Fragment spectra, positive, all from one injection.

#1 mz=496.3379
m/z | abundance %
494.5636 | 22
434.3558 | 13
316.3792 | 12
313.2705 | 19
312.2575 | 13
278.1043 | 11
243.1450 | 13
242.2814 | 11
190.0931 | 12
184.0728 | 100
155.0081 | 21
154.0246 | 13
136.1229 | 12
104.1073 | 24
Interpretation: LPC 16:0, C24H50NO7P, [M+H]+; lysophosphatidylcholine by its class-specific fragments. Eluted at 6.2 min.

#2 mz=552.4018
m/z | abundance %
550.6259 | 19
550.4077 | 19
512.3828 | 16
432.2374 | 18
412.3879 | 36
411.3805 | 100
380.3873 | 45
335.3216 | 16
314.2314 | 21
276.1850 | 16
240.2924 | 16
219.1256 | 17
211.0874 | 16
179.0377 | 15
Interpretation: LPE 23:0, C28H58NO7P, [M+H]+; lysophosphatidylethanolamine by its class-specific fragments. Eluted at 8.8 min.

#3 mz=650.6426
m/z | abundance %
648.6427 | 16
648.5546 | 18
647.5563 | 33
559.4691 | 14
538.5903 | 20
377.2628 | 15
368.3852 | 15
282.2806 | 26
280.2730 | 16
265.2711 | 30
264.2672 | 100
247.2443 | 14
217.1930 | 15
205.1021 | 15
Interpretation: Assigned ions: 538.5903 C36H76NO+, 264.2672 C18H34N+. Lipid: Cer 18:1;O2/24:0 (C42H83NO3, [M+H]+). Eluted at 13.1 min.

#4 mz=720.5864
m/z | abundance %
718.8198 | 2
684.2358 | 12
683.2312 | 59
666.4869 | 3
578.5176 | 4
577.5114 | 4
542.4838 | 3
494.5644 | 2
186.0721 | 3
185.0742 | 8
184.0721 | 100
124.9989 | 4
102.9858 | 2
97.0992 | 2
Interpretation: Level 3: PC O-32:0 | C40H82NO7P | [M+H]+. Eluted at 9.3 min.

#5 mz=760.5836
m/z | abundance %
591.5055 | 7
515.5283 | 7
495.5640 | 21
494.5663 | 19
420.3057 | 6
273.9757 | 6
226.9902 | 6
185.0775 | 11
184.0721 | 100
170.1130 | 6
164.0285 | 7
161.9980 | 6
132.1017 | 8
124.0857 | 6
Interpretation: Peaks explained: 494.5663 C34H72N+, 184.0721 C5H15NO4P+, 132.1017 C6H14NO2+. Lipid: PC 34:1 (C42H82NO8P, [M+H]+). Only the total of carbons and double bonds is known. Eluted at 13.0 min.

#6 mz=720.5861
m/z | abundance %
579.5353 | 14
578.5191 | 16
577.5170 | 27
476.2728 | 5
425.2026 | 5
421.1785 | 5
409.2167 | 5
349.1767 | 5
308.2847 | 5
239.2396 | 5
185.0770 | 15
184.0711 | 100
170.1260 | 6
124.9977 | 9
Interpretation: Level 3: PC O-32:0 | C40H82NO7P | [M+H]+. Eluted at 7.5 min.

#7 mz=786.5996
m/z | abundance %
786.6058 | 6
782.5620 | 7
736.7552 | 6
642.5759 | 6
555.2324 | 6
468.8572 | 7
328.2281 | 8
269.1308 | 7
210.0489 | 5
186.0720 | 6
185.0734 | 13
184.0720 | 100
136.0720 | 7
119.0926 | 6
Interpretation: Fragments are those of a phosphatidylcholine. Mass fits PC 36:2, C44H84NO8P, as [M+H]+. Eluted at 5.4 min.

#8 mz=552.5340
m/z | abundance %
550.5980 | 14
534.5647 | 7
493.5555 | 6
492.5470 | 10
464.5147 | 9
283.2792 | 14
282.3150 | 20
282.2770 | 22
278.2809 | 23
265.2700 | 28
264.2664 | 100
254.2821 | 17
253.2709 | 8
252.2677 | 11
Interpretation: Peaks explained: 282.2770 C18H36NO+, 264.2664 C18H34N+. Cer 18:1;O2/17:0, C35H69NO3, [M+H]+; ceramide by its class-specific fragments. Eluted at 12.0 min.

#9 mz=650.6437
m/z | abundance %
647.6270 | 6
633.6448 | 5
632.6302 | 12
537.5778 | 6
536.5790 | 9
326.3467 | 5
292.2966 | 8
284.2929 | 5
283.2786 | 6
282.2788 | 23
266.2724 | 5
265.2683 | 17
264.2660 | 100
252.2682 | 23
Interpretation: Assigned ions: 632.6302 C42H82NO2+, 282.2788 C18H36NO+, 264.2660 C18H34N+, 252.2682 C17H34N+. Level 3: Cer 18:1;O2/24:0 | C42H83NO3 | [M+H]+. Eluted at 12.1 min.

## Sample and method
Sample origin: Homo sapiens
Acquired on: maXis
This injection: treatment: culture in medium at set pH; clinical group: cystic fibrosis; dose: pH 5.5; material: cystic fibrosis sputum
Study: WinCF pH Experiment Dec 2015
